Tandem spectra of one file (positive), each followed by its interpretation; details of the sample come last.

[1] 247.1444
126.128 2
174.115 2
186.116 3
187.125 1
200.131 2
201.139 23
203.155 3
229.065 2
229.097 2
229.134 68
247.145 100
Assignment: Ion formula C14H19N2O2+; adduct and structure open. Observed at 3.7 min.
Fragment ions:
201.139 = C13H17N2+
203.155 = C13H19N2+
229.134 = C14H17N2O+
247.145 = C14H19N2O2+ (precursor)

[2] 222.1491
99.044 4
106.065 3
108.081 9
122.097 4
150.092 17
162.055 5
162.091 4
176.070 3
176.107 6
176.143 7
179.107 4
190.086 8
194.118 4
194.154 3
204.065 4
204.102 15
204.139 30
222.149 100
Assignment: Ion formula C13H20NO2+; adduct and structure open. Observed at 3.7 min.
Fragment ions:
99.044 = C5H7O2+
106.065 = C7H8N+
108.081 = C7H10N+
122.097 = C8H12N+
150.092 = C9H12NO+
162.091 = C10H12NO+
176.107 = C11H14NO+
176.143 = C12H18N+
179.107 = C11H15O2+
194.118 = C11H16NO2+
194.154 = C12H20NO+
204.139 = C13H18NO+
222.149 = C13H20NO2+ (precursor)

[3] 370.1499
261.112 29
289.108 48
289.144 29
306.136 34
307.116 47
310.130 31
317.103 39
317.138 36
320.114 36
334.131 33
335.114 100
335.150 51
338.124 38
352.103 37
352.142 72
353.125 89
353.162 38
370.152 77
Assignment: Ion formula C17H24NO8+; adduct and structure open. Observed at 3.7 min.
Fragment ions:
261.112 = C15H17O4+
289.108 = C16H17O5+
317.103 = C17H17O6+
320.114 = C16H18NO6+
335.114 = C17H19O7+
338.124 = C16H20NO7+
370.152 = C17H24NO8+ (precursor)

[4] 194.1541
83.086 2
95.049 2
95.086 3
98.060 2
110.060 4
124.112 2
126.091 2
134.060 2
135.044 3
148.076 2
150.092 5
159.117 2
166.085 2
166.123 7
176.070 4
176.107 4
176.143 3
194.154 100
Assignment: Ion formula C12H20NO+; adduct and structure open. May be an in-source fragment. Observed at 3.7 min.
Fragment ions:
83.086 = C6H11+
95.049 = C6H7O+
95.086 = C7H11+
98.060 = C5H8NO+
110.060 = C6H8NO+
124.112 = C8H14N+
126.091 = C7H12NO+
150.092 = C9H12NO+
159.117 = C12H15+
166.123 = C10H16NO+
176.143 = C12H18N+
194.154 = C12H20NO+ (precursor)

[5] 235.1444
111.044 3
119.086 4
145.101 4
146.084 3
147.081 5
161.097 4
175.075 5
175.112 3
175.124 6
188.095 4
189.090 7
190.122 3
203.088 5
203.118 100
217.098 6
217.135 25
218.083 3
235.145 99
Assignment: Likely formula C13H18N2O2 ([M+H]+, ion C13H19N2O2+). Observed at 3.8 min.
Fragment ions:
147.081 = C10H11O+
175.124 = C11H15N2+
203.118 = C12H15N2O+
217.135 = C13H17N2O+
235.145 = C13H19N2O2+ (precursor)

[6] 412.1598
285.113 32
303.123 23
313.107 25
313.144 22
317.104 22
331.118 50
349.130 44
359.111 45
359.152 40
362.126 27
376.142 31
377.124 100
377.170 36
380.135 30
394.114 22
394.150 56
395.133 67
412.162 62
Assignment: Ion formula C19H26NO9+; adduct and structure open. Observed at 3.8 min.
Fragment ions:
285.113 = C17H17O4+
303.123 = C17H19O5+
313.107 = C18H17O5+
331.118 = C18H19O6+
349.130 = C18H21O7+
377.124 = C19H21O8+
380.135 = C18H22NO8+
394.150 = C19H24NO8+
395.133 = C19H23O9+
412.162 = C19H26NO9+ (precursor)

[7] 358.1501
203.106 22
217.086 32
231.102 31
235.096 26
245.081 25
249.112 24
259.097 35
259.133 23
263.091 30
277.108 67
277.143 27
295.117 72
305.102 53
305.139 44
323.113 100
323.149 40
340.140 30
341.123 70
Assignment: Ion formula C16H24NO8+; adduct and structure open. Observed at 3.8 min.
Fragment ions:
203.106 = C13H15O2+
217.086 = C13H13O3+
231.102 = C14H15O3+
235.096 = C13H15O4+
245.081 = C14H13O4+
249.112 = C14H17O4+
259.097 = C15H15O4+
263.091 = C14H15O5+
277.108 = C15H17O5+
295.117 = C15H19O6+
305.102 = C16H17O6+
323.113 = C16H19O7+
340.140 = C16H22NO7+
341.123 = C16H21O8+

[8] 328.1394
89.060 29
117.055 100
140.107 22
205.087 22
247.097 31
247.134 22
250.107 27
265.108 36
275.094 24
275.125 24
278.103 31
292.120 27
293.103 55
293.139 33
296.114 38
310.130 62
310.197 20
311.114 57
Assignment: Ion formula C15H22NO7+; adduct and structure open. Observed at 3.8 min.
Fragment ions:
89.060 = C4H9O2+
117.055 = C5H9O3+
205.087 = C12H13O3+
247.097 = C14H15O4+
250.107 = C13H16NO4+
265.108 = C14H17O5+
278.103 = C14H16NO5+
293.103 = C15H17O6+
296.114 = C14H18NO6+
311.114 = C15H19O7+

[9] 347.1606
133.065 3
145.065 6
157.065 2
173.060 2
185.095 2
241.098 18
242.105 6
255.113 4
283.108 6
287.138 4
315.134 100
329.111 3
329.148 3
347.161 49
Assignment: Ion formula C18H23N2O5+; adduct and structure open. Observed at 3.9 min.
Fragment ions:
145.065 = C10H9O+
241.098 = C14H13N2O2+
255.113 = C15H15N2O2+
283.108 = C16H15N2O3+
315.134 = C17H19N2O4+
347.161 = C18H23N2O5+ (precursor)

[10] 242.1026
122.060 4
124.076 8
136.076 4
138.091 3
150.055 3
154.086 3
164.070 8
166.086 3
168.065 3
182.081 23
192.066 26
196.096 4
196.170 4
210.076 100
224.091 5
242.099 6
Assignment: Likely formula C11H15NO5 ([M+H]+, ion C11H16NO5+). Observed at 3.9 min.
Fragment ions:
122.060 = C7H8NO+
124.076 = C7H10NO+
136.076 = C8H10NO+
164.070 = C9H10NO2+
182.081 = C9H12NO3+
192.066 = C10H10NO3+
210.076 = C10H12NO4+
224.091 = C11H14NO4+

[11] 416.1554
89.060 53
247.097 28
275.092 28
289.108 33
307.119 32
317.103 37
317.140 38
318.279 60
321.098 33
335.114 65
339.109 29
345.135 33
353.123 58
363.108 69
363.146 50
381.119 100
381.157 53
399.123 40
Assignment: Likely formula C18H22O10 ([M+NH4]+, ion C18H26NO10+). Observed at 3.9 min.
Fragment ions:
89.060 = C4H9O2+
247.097 = C14H15O4+
275.092 = C15H15O5+
289.108 = C16H17O5+
307.119 = C16H19O6+
317.103 = C17H17O6+
321.098 = C16H17O7+
335.114 = C17H19O7+
339.109 = C16H19O8+
353.123 = C17H21O8+
363.108 = C18H19O8+
381.119 = C18H21O9+

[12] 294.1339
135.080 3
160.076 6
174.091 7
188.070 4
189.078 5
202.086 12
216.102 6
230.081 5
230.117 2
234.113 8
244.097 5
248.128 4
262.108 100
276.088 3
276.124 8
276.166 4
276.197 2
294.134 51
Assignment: Likely formula C15H19NO5 ([M+H]+, ion C15H20NO5+). Observed at 3.9 min.
Fragment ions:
160.076 = C10H10NO+
174.091 = C11H12NO+
202.086 = C12H12NO2+
216.102 = C13H14NO2+
230.081 = C13H12NO3+
234.113 = C13H16NO3+
244.097 = C14H14NO3+
248.128 = C14H18NO3+
262.108 = C14H16NO4+
276.124 = C15H18NO4+
294.134 = C15H20NO5+ (precursor)

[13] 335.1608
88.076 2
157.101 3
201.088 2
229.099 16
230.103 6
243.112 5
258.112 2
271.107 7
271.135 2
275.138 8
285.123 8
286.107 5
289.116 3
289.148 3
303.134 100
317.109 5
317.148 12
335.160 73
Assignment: Ion formula C17H23N2O5+; adduct and structure open. Observed at 3.9 min.
Fragment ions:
285.123 = C16H17N2O3+
303.134 = C16H19N2O4+
335.160 = C17H23N2O5+ (precursor)

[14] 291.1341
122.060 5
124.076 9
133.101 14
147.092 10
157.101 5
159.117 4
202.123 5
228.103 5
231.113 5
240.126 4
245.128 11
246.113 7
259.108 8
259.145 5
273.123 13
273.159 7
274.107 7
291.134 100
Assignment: Ion formula C15H19N2O4+; adduct and structure open. Observed at 3.9 min.
Fragment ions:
122.060 = C7H8NO+
124.076 = C7H10NO+
133.101 = C10H13+
147.092 = C9H11N2+
157.101 = C12H13+
159.117 = C12H15+
202.123 = C13H16NO+
228.103 = C14H14NO2+
231.113 = C13H15N2O2+
245.128 = C14H17N2O2+
246.113 = C14H16NO3+
259.108 = C14H15N2O3+
273.123 = C15H17N2O3+
274.107 = C15H16NO4+
291.134 = C15H19N2O4+ (precursor)

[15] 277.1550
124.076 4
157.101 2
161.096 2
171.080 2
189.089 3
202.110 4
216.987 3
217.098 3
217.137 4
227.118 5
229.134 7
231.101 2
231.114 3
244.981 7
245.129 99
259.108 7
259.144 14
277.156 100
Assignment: Ion formula probably C15H21N2O3+. Observed at 3.9 min.
Fragment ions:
227.118 = C14H15N2O+
229.134 = C14H17N2O+
245.129 = C14H17N2O2+
259.144 = C15H19N2O2+
277.156 = C15H21N2O3+ (precursor)

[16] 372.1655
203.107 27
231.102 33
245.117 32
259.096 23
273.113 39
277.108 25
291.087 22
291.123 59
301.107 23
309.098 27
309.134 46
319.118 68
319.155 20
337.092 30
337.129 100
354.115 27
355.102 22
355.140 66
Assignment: Ion formula C17H26NO8+; adduct and structure open. Observed at 4.0 min.
Fragment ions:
203.107 = C13H15O2+
231.102 = C14H15O3+
245.117 = C15H17O3+
259.096 = C15H15O4+
273.113 = C16H17O4+
277.108 = C15H17O5+
291.087 = C15H15O6+
291.123 = C16H19O5+
301.107 = C17H17O5+
309.098 = C15H17O7+
309.134 = C16H21O6+
319.118 = C17H19O6+
337.129 = C17H21O7+
355.140 = C17H23O8+

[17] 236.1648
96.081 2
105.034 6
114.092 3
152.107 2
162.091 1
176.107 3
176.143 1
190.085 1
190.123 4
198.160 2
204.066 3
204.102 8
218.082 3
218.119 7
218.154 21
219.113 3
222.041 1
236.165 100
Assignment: Ion formula C14H22NO2+; adduct and structure open. Observed at 4.0 min.
Fragment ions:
96.081 = C6H10N+
105.034 = C7H5O+
114.092 = C6H12NO+
152.107 = C9H14NO+
162.091 = C10H12NO+
176.107 = C11H14NO+
176.143 = C12H18N+
190.123 = C12H16NO+
218.154 = C14H20NO+
236.165 = C14H22NO2+ (precursor)

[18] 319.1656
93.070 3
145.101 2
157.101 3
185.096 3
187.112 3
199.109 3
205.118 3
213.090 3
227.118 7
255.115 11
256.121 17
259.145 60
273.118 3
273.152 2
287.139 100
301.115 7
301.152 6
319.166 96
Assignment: Likely formula C17H22N2O4 ([M+H]+, ion C17H23N2O4+). Observed at 4.0 min.
Fragment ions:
227.118 = C14H15N2O+
256.121 = C15H16N2O2+•
259.145 = C15H19N2O2+
287.139 = C16H19N2O3+
319.166 = C17H23N2O4+ (precursor)

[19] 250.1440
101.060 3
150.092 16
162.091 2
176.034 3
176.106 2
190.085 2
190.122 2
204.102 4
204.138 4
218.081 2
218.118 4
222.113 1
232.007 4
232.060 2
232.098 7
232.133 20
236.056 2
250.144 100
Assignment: Ion formula C14H20NO3+; adduct and structure open. Observed at 4.1 min.
Fragment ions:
101.060 = C5H9O2+
150.092 = C9H12NO+
162.091 = C10H12NO+
204.102 = C12H14NO2+
204.138 = C13H18NO+
218.118 = C13H16NO2+
222.113 = C12H16NO3+
232.133 = C14H18NO2+
250.144 = C14H20NO3+ (precursor)

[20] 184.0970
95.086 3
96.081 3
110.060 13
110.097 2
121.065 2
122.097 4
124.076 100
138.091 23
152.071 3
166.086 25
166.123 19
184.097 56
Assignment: Ion formula C9H14NO3+; adduct and structure open. Observed at 4.1 min.
Fragment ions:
110.060 = C6H8NO+
124.076 = C7H10NO+
138.091 = C8H12NO+
166.086 = C9H12NO2+
184.097 = C9H14NO3+ (precursor)

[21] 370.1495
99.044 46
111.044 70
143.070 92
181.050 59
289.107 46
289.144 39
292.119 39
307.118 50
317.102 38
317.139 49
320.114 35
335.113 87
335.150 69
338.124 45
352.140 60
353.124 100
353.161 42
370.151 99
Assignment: Ion formula C17H24NO8+; adduct and structure open. Observed at 4.1 min.
Fragment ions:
99.044 = C5H7O2+
111.044 = C6H7O2+
143.070 = C7H11O3+
181.050 = C9H9O4+
289.107 = C16H17O5+
292.119 = C15H18NO5+
307.118 = C16H19O6+
317.102 = C17H17O6+
320.114 = C16H18NO6+
335.113 = C17H19O7+
338.124 = C16H20NO7+
352.140 = C17H22NO7+
353.124 = C17H21O8+
370.151 = C17H24NO8+ (precursor)

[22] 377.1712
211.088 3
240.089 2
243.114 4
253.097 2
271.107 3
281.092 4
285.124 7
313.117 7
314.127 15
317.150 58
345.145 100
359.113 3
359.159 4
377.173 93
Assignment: Ion formula C19H25N2O6+; adduct and structure open. Observed at 4.1 min.
Fragment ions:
281.092 = C16H13N2O3+
285.124 = C16H17N2O3+
314.127 = C17H18N2O4+•
317.150 = C17H21N2O4+
345.145 = C18H21N2O5+
377.173 = C19H25N2O6+ (precursor)

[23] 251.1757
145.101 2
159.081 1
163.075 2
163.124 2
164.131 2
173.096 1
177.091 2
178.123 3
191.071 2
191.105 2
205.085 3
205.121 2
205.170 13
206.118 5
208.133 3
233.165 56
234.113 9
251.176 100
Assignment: Likely formula C14H22N2O2 ([M+H]+, ion C14H23N2O2+). Observed at 4.1 min.
Fragment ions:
178.123 = C11H16NO+
205.170 = C13H21N2+
206.118 = C12H16NO2+
208.133 = C12H18NO2+
233.165 = C14H21N2O+
251.176 = C14H23N2O2+ (precursor)

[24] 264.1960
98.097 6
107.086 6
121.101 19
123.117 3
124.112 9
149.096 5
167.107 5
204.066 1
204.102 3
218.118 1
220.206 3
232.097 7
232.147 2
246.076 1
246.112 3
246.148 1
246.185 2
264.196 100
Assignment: Ion formula C16H26NO2+; adduct and structure open. Observed at 4.1 min.
Fragment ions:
98.097 = C6H12N+
107.086 = C8H11+
121.101 = C9H13+
123.117 = C9H15+
124.112 = C8H14N+
149.096 = C10H13O+
167.107 = C10H15O2+
220.206 = C15H26N+
246.185 = C16H24NO+
264.196 = C16H26NO2+ (precursor)

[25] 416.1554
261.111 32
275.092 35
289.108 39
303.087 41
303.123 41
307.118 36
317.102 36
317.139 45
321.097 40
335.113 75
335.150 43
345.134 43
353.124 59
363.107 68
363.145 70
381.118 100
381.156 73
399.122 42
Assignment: Likely formula C18H22O10 ([M+NH4]+, ion C18H26NO10+). Observed at 4.2 min.
Fragment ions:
275.092 = C15H15O5+
289.108 = C16H17O5+
303.087 = C16H15O6+
303.123 = C17H19O5+
307.118 = C16H19O6+
317.102 = C17H17O6+
321.097 = C16H17O7+
335.113 = C17H19O7+
353.124 = C17H21O8+
363.107 = C18H19O8+
381.118 = C18H21O9+

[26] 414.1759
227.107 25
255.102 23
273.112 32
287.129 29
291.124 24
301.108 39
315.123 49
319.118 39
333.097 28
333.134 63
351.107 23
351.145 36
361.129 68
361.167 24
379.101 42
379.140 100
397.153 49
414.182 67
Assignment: No confident match or formula. Observed at 4.2 min.

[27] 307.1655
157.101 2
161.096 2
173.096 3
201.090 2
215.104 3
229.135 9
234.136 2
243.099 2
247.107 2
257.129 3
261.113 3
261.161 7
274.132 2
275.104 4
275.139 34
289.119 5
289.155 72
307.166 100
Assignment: Likely formula C16H22N2O4 ([M+H]+, ion C16H23N2O4+). Observed at 4.2 min.
Fragment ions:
257.129 = C15H17N2O2+
261.161 = C15H21N2O2+
275.139 = C15H19N2O3+
289.155 = C16H21N2O3+
307.166 = C16H23N2O4+ (precursor)

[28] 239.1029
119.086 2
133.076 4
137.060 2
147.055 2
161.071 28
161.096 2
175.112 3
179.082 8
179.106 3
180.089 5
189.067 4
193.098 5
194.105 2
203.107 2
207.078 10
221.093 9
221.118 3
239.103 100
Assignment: Likely formula C11H14N2O4 ([M+H]+, ion C11H15N2O4+). Observed at 4.3 min.
Fragment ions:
119.086 = C9H11+
133.076 = C8H9N2+
137.060 = C8H9O2+
147.055 = C8H7N2O+
161.071 = C9H9N2O+
179.082 = C9H11N2O2+
180.089 = C9H12N2O2+•
189.067 = C10H9N2O2+
193.098 = C10H13N2O2+
221.093 = C11H13N2O3+
239.103 = C11H15N2O4+ (precursor)
Ranked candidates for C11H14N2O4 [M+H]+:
3-[5-(3-methoxy-3-oxopropyl)pyrazin-2-yl]propanoic acid, COC(=O)CCc1cnc(CCC(=O)O)cn1: 0.17
not listed: 0.83

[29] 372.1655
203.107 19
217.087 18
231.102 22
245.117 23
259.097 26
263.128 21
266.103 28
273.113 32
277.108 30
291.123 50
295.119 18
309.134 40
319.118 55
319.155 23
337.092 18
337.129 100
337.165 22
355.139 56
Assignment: Ion formula C17H26NO8+; adduct and structure open. Observed at 4.3 min.
Fragment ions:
203.107 = C13H15O2+
231.102 = C14H15O3+
245.117 = C15H17O3+
259.097 = C15H15O4+
263.128 = C15H19O4+
266.103 = C13H16NO5+
273.113 = C16H17O4+
277.108 = C15H17O5+
291.123 = C16H19O5+
295.119 = C15H19O6+
309.134 = C16H21O6+
319.118 = C17H19O6+
337.129 = C17H21O7+
355.139 = C17H23O8+

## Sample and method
Source given for the study: environmental samples
Mass spectrometer: Q Exactive
Extract: solid phase extraction (PPL), methanol
Method: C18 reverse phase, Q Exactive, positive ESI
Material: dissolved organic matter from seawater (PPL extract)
Dataset: Lab ETNP 2017 and 2018
